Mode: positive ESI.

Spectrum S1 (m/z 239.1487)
	{81.0712, 0.070}
	{84.9602, 0.276}
	{89.0602, 1.000} <C4H9O2+ (C6H14O4 lost)>
	{90.0647, 0.051}
	{95.0505, 0.088}
	{97.0663, 0.057}
	{99.0447, 0.089} <C5H7O2+ (C5H16O4 lost)>
	{105.0338, 0.093} <C7H5O+ (C3H18O5 lost)>
	{109.0663, 0.057}
	{111.0456, 0.087}
	{119.0871, 0.052}
	{123.0821, 0.078}
	{133.0860, 0.482} <C6H13O3+ (C4H10O3 lost)>
	{151.0772, 0.052}
	{163.0753, 0.098}
	{181.0526, 0.077}
	{188.0592, 0.123}
	{194.9437, 0.094}
	{195.1254, 0.091}
	{198.0448, 0.091}
	{216.0542, 0.750}
	{217.0578, 0.093}
	{217.9597, 0.084}
	{218.0475, 0.057}
	{223.0984, 0.054}
	{223.1363, 0.069}
	{234.0647, 0.130}
	{239.1526, 0.097}
What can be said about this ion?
Ion formula C10H23O6+; adduct and structure open. May be an in-source fragment. (p = 0.97). Elutes at 1.1 min.

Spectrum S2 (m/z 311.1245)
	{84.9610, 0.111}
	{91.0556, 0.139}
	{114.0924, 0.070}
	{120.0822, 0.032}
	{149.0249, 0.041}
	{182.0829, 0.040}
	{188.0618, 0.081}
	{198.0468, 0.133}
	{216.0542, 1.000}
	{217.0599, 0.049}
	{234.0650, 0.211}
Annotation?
Unknown. Elutes at 1.1 min.

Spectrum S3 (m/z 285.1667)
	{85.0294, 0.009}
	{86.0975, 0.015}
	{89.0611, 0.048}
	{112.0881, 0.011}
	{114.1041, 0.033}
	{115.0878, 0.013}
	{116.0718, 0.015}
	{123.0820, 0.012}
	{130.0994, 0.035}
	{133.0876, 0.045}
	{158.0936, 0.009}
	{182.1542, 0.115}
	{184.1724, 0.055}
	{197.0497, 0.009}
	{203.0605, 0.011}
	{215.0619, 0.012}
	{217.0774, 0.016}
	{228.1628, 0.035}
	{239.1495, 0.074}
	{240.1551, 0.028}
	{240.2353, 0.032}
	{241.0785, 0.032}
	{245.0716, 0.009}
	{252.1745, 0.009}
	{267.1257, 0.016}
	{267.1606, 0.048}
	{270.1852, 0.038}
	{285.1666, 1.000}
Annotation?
No confident match or formula. Elutes at 1.1 min.

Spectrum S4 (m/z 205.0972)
	{118.0652, 0.078} <C8H8N+ (C3H5NO2 lost)>
	{132.0807, 0.040} <C9H10N+ (C2H3NO2 lost)>
	{144.0807, 0.113} <C10H10N+ (CH3NO2 lost)>
	{146.0599, 0.688} <C9H8NO+ (C2H5NO lost)>
	{147.0633, 0.080}
	{159.0915, 0.082} <C10H11N2+ (CH2O2 lost)>
	{170.0598, 0.036} <C11H8NO+ (H2O + NH3 lost)>
	{188.0703, 1.000} <C11H10NO2+ (NH3 lost)>
	{189.0737, 0.146}
Which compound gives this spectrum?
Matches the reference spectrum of Tryptophan. Formula C11H12N2O2, ion [M+H]+, structure NC(Cc1c[nH]c2ccccc12)C(=O)O. The isomer O=C(O)CNCc1c[nH]c2ccccc12 fits about as well. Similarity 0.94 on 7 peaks. Elutes at 1.2 min.

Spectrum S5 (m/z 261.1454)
	{84.0449, 0.378} <C4H6NO+ (C7H15NO4 lost)>
	{86.0969, 1.000} <C5H12N+ (C6H9NO5 lost)>
	{87.1001, 0.063}
	{130.0499, 0.173} <C5H8NO3+ (C6H13NO2 lost)>
	{132.1019, 0.736} <C6H14NO2+ (C5H7NO3 lost)>
	{133.1055, 0.059}
	{142.0499, 0.040} <C6H8NO3+ (C5H13NO2 lost)>
	{150.0582, 0.032}
	{167.0821, 0.036}
	{198.1124, 0.184} <C10H16NO3+ (CH5NO2 lost)>
	{215.0590, 0.047}
	{244.1177, 0.160} <C11H18NO5+ (NH3 lost)>
	{261.1437, 0.119} <C11H21N2O5+ precursor>
What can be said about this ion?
gamma-Glutamylleucine, C11H20N2O5, [M+H]+, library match (level 2). SMILES C(CC(C)C)(N=C(O)CCC(N)C(=O)O)C(=O)O No standard was run, so an isomer is possible. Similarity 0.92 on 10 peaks. Elutes at 1.2 min.

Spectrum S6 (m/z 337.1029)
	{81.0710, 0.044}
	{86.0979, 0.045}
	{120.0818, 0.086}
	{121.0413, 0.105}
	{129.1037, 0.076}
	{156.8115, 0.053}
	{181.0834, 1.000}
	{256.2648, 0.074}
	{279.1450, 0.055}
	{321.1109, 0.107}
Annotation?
No annotation. Elutes at 1.2 min.

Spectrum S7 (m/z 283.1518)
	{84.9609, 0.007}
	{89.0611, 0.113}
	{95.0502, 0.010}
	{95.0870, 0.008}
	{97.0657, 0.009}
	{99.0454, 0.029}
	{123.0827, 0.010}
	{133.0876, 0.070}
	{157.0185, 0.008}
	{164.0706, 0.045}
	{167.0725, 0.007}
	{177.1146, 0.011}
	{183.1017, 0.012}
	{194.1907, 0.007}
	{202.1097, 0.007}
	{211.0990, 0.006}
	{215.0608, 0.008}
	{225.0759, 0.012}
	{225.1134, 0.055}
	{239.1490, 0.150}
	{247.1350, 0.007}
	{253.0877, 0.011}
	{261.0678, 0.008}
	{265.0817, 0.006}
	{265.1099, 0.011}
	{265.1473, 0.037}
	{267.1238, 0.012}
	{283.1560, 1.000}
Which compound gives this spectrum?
Unassigned. Elutes at 1.3 min.

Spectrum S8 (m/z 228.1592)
	{83.0868, 0.057}
	{84.0449, 0.169} <C4H6NO+ (C8H16O2 lost)>
	{85.0661, 0.051}
	{86.0970, 0.286} <C5H12N+ (C7H10O3 lost)>
	{95.0505, 0.052}
	{95.0870, 0.063}
	{99.0454, 0.069}
	{100.1125, 1.000} <C6H14N+ (C6H8O3 lost)>
	{101.1158, 0.165}
	{107.0871, 0.048}
	{109.0651, 0.079} <C7H9O+ (C5H13NO2 lost)>
	{114.0927, 0.070}
	{116.0722, 0.518}
	{118.0863, 0.157} <C5H12NO2+ (C7H10O lost)>
	{121.1029, 0.053}
	{123.0806, 0.933}
	{124.0854, 0.088}
	{125.0616, 0.078}
	{151.0388, 0.166}
	{151.0772, 0.048}
	{165.0910, 0.652} <C10H13O2+ (C2H9NO lost)>
	{166.0968, 0.091}
	{167.0720, 0.044}
	{167.1067, 0.088} <C10H15O2+ (C2H7NO lost)>
	{183.1137, 0.288}
	{200.9214, 0.068}
	{209.1649, 0.257}
	{210.1714, 0.074}
Identity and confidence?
Ion formula C12H22NO3+; adduct and structure open. (p = 0.99). Elutes at 1.3 min.

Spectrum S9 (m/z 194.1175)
	{89.0602, 0.233}
	{93.0714, 0.054}
	{95.0507, 0.046}
	{95.0871, 0.037}
	{105.0714, 0.040}
	{107.0495, 0.110} <C7H7O+ (C4H9NO lost)>
	{107.0859, 0.074} <C8H11+ (C3H5NO2 lost)>
	{109.9600, 0.036}
	{116.9664, 0.168}
	{121.0300, 0.051}
	{121.0663, 0.046}
	{121.1029, 0.052}
	{131.0873, 0.050}
	{133.0876, 0.058}
	{135.0441, 0.492} <C8H7O2+ (C3H9N lost)>
	{135.0805, 0.107} <C9H11O+ (C2H5NO lost)>
	{136.0474, 0.061}
	{141.9722, 0.036}
	{142.9806, 0.051}
	{149.0616, 0.040}
	{149.0982, 0.117}
	{153.0920, 0.025} <C9H13O2+ (C2H3N lost)>
	{170.9736, 0.099}
	{172.9545, 0.053}
	{173.0310, 0.064}
	{177.0910, 0.096} <C11H13O2+ (NH3 lost)>
	{189.0455, 0.035}
	{194.1175, 1.000} <C11H16NO2+ precursor>
Best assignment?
Ion formula C11H16NO2+; adduct and structure open. (p = 1.00). Elutes at 1.3 min.

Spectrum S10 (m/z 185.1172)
	{79.0548, 0.147} <C6H7+ (C4H10O3 lost)>
	{81.0705, 0.265} <C6H9+ (C4H8O3 lost)>
	{84.9611, 0.161}
	{85.0653, 0.649} <C5H9O+ (C5H8O2 lost)>
	{93.0703, 0.155} <C7H9+ (C3H8O3 lost)>
	{95.0860, 0.179} <C7H11+ (C3H6O3 lost)>
	{97.0651, 0.116} <C6H9O+ (C4H8O2 lost)>
	{97.1027, 0.119}
	{105.9363, 0.109}
	{107.0858, 0.922} <C8H11+ (C2H6O3 lost)>
	{109.0651, 0.533} <C7H9O+ (C3H8O2 lost)>
	{111.0820, 0.158}
	{117.9799, 0.113}
	{121.1028, 0.232}
	{123.0805, 0.196}
	{123.9455, 0.102}
	{125.0599, 0.168} <C7H9O2+ (C3H8O lost)>
	{125.0962, 1.000}
	{128.9508, 0.119}
	{131.0855, 0.191} <C10H11+ (3 H2O lost)>
	{139.1118, 0.117} <C9H15O+ (CH2O2 lost)>
	{141.0909, 0.104} <C8H13O2+ (C2H4O lost)>
	{146.9615, 0.103}
	{149.0961, 0.264} <C10H13O+ (2 H2O lost)>
	{153.0547, 0.227}
	{163.9402, 0.225}
	{167.1065, 0.460} <C10H15O2+ (H2O lost)>
	{181.9537, 0.161}
Best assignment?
Ion formula C10H17O3+; adduct and structure open. (p = 0.99). Elutes at 1.4 min.

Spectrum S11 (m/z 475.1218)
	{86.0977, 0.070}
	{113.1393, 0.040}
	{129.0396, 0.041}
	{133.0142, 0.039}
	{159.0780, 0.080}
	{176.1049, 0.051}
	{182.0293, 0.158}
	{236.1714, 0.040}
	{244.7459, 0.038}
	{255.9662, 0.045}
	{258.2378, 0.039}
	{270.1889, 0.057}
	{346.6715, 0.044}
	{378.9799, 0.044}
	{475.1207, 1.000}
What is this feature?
Unassigned. Elutes at 1.5 min.

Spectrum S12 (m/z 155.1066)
	{79.0548, 0.061} <C6H7+ (C3H8O2 lost)>
	{81.0706, 0.097} <C6H9+ (C3H6O2 lost)>
	{83.0497, 0.034}
	{83.0861, 0.034}
	{85.0654, 0.134} <C5H9O+ (C4H6O lost)>
	{90.9481, 0.077}
	{91.0547, 0.042} <C7H7+ (C2H8O2 lost)>
	{93.0704, 0.207} <C7H9+ (C2H6O2 lost)>
	{95.0496, 0.284} <C6H7O+ (C3H8O lost)>
	{95.0860, 0.421} <C7H11+ (C2H4O2 lost)>
	{96.0894, 0.041}
	{97.0652, 1.000} <C6H9O+ (C3H6O lost)>
	{98.0685, 0.057}
	{99.0445, 0.541} <C5H7O2+ (C4H8 lost)>
	{107.0858, 0.052} <C8H11+ (CH4O2 lost)>
	{109.0652, 0.167} <C7H9O+ (C2H6O lost)>
	{109.1015, 0.187} <C8H13+ (CH2O2 lost)>
	{110.0717, 0.106}
	{111.0444, 0.050} <C6H7O2+ (C3H8 lost)>
	{111.0808, 0.160} <C7H11O+ (C2H4O lost)>
	{113.0601, 0.034}
	{113.9640, 0.274}
	{119.0860, 0.054} <C9H11+ (2 H2O lost)>
	{131.9743, 0.137}
	{137.0599, 0.035}
	{137.0961, 0.190} <C9H13O+ (H2O lost)>
	{139.0752, 0.079} <C8H11O2+ (CH4 lost)>
	{155.1066, 0.922} <C9H15O2+ precursor>
Identity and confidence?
Ion formula C9H15O2+; adduct and structure open. (p = 1.00). Elutes at 1.5 min.

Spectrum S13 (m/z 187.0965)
	{79.0548, 0.090} <C6H7+ (C3H8O4 lost)>
	{81.0704, 0.162} <C6H9+ (C3H6O4 lost)>
	{87.0445, 0.060} <C4H7O2+ (C5H8O2 lost)>
	{88.0220, 0.065}
	{90.9483, 0.035}
	{95.0859, 0.311} <C7H11+ (C2H4O4 lost)>
	{97.0662, 0.040}
	{105.0702, 0.114} <C8H9+ (CH6O4 lost)>
	{105.9349, 0.031}
	{109.0651, 0.031}
	{115.0392, 0.250} <C5H7O3+ (C4H8O lost)>
	{123.0806, 1.000}
	{123.9454, 0.038}
	{124.0838, 0.107}
	{125.0612, 0.031}
	{128.9508, 0.032}
	{129.0926, 0.074}
	{141.0908, 0.122} <C8H13O2+ (CH2O2 lost)>
	{146.0599, 0.076}
	{151.0753, 0.358} <C9H11O2+ (2 H2O lost)>
	{152.0807, 0.038}
	{155.0340, 0.042}
	{163.9401, 0.059}
	{169.0857, 0.180} <C9H13O3+ (H2O lost)>
	{181.9505, 0.039}
	{187.0964, 0.088} <C9H15O4+ precursor>
Annotation?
Ion C9H15O4+, likely [M+H]+ of C9H14O4; structure open. (p = 0.94). Elutes at 1.6 min.

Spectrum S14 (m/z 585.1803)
	{123.0442, 0.438} <C7H7O2+>
	{139.0389, 1.000} <C7H7O3+>
	{140.0424, 0.083}
	{147.0460, 0.108}
	{151.0391, 0.040}
	{165.0545, 0.198} <C9H9O3+>
	{207.0686, 0.049}
	{291.0859, 0.477} <C15H15O6+>
	{292.0896, 0.093}
Identity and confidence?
Ion formula C26H33O15+; adduct and structure open. (p = 1.00). Elutes at 1.6 min.

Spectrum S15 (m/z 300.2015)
	{89.0602, 1.000} <C4H9O2+>
	{90.0634, 0.055}
	{133.0860, 0.604} <C6H13O3+ (C6H17NO4 lost)>
	{134.0893, 0.055}
	{177.1120, 0.176}
	{195.1225, 0.037}
	{239.1486, 0.033}
	{283.1748, 0.500} <C12H27O7+ (NH3 lost)>
	{284.1781, 0.089}
Best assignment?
Best structure, with high confidence: Hexaethylene glycol, OCCOCCOCCOCCOCCOCCO (C12H26O7, [M+NH4]+). (p = 0.94). Elutes at 1.6 min.
Candidates for C12H26O7 [M+NH4]+, with the chance of each: Hexaethylene glycol, OCCOCCOCCOCCOCCOCCO: 0.94; other: 0.06

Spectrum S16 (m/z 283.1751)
	{89.0602, 1.000} <C4H9O2+ (C8H18O5 lost)>
	{90.0635, 0.050}
	{133.0860, 0.474} <C6H13O3+ (C6H14O4 lost)>
	{134.0892, 0.044}
	{177.1121, 0.094} <C8H17O4+ (C4H10O3 lost)>
	{239.0590, 0.033}
	{257.0693, 0.031}
	{283.1760, 0.058} <C12H27O7+ precursor>
Identity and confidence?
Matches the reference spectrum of Hexaethylene glycol. Formula C12H26O7, ion [M+H]+, structure OCCOCCOCCOCCOCCOCCO. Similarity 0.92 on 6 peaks. May be an in-source fragment of S15. Elutes at 1.6 min.

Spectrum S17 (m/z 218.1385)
	{95.0859, 0.040}
	{99.0445, 0.277} <C5H7O2+ (C5H13NO2 lost)>
	{123.0806, 0.074}
	{125.0600, 0.043} <C7H9O2+ (C3H11NO2 lost)>
	{127.0755, 0.070} <C7H11O2+ (C3H9NO2 lost)>
	{137.0962, 0.064} <C9H13O+ (CH7NO3 lost)>
	{141.0909, 0.048} <C8H13O2+ (C2H7NO2 lost)>
	{155.1066, 0.136} <C9H15O2+ (CH5NO2 lost)>
	{165.0910, 0.258} <C10H13O2+ (2 H2O + NH3 lost)>
	{166.0941, 0.032}
	{183.1015, 1.000} <C10H15O3+ (H2O + NH3 lost)>
	{184.1049, 0.121}
	{194.9432, 0.036}
Which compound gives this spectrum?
Ion C10H20NO4+, likely [M+NH4]+ of C10H16O4; structure open. (p = 0.99). Elutes at 1.6 min.
Candidates for C10H16O4 [M+NH4]+, with the chance of each: 6,9-dioxo-decanoic acid, CC(=O)CCC(=O)CCCCC(=O)O: 0.18; other: 0.82

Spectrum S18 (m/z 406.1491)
	{87.0446, 0.080} <C4H7O2+>
	{104.0710, 0.284} <C4H10NO2+>
	{123.0442, 0.129} <C7H7O2+>
	{139.0389, 0.091} <C7H7O3+>
	{147.0439, 0.060} <C9H7O2+>
	{151.0389, 0.533} <C8H7O3+>
	{152.0422, 0.052}
	{163.0387, 0.040} <C9H7O3+>
	{165.0545, 0.057} <C9H9O3+>
	{181.0494, 0.072} <C9H9O4+>
	{193.0494, 0.052} <C10H9O4+>
	{285.0749, 0.041} <C16H13O5+ (C4H11NO3 lost)>
	{303.0860, 1.000} <C16H15O6+ (C4H9NO2 lost)>
	{304.0893, 0.194}
What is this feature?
Ion C20H24NO8+, likely [M+H]+ of C20H23NO8; structure open. (p = 0.95). Elutes at 1.6 min.
Candidates for C20H23NO8 [M+H]+, with the chance of each: O=C(O)CCCNCc1c(O)cc(O)c2c1OC(c1ccc(O)c(O)c1)C(O)C2 (in silico): 0.20; other: 0.80

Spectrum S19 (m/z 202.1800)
	{81.0704, 0.234} <C6H9+ (C5H15NO2 lost)>
	{82.0746, 0.028}
	{85.0653, 0.113} <C5H9O+ (C6H15NO lost)>
	{95.0860, 0.072} <C7H11+ (C4H13NO2 lost)>
	{97.0662, 0.030}
	{99.0445, 0.131} <C5H7O2+ (C6H17N lost)>
	{101.0612, 0.033}
	{102.0917, 0.184}
	{107.0871, 0.043}
	{109.1028, 0.028}
	{112.0883, 0.028}
	{123.0820, 0.038}
	{123.1169, 0.544} <C9H15+ (C2H9NO2 lost)>
	{124.1204, 0.063}
	{125.0611, 0.033}
	{127.0770, 0.034}
	{137.0979, 0.041}
	{139.0754, 0.042}
	{139.9824, 0.042}
	{141.0930, 0.033}
	{146.1174, 0.128}
	{153.0932, 0.036}
	{155.1064, 0.058}
	{165.0911, 0.040}
	{167.0721, 0.030}
	{183.1017, 0.081}
	{184.1051, 0.058}
	{202.1800, 1.000} <C11H24NO2+ precursor>
Which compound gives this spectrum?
Ion formula C11H24NO2+; adduct and structure open. (p = 1.00). Elutes at 1.6 min.

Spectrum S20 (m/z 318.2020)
	{85.0401, 0.267} <C3H5N2O+>
	{113.0711, 0.123} <C5H9N2O+>
	{115.0868, 0.052} <C5H11N2O+>
	{116.0708, 0.600} <C5H10NO2+>
	{137.0708, 0.110} <C7H9N2O+ (C7H19NO4 lost)>
	{159.0763, 0.213} <C6H11N2O3+ (C8H17NO2 lost)>
	{165.0660, 0.030}
	{173.1283, 0.068} <C8H17N2O2+ (C6H11NO3 lost)>
	{182.0923, 0.182}
	{183.0762, 0.038}
	{200.1028, 1.000} <C8H14N3O3+ (C6H14O2 lost)>
	{201.1064, 0.110}
	{203.1391, 0.046} <C9H19N2O3+ (C5H9NO2 lost)>
	{261.1303, 0.071}
	{282.1807, 0.058} <C14H24N3O3+ (2 H2O lost)>
	{300.1914, 0.205} <C14H26N3O4+ (H2O lost)>
	{301.1948, 0.037}
	{318.2017, 0.243} <C14H28N3O5+ precursor>
Best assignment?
Best ion formula, uncertain: C14H28N3O5+. (p = 0.61). Elutes at 1.7 min.

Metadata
Listed for the study as a whole: Homo sapiens, environmental samples
Acquired on: Orbitrap (Q-Exactive)
Preparation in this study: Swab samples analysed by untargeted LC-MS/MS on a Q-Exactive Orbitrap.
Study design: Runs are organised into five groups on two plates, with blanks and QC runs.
Material: swab
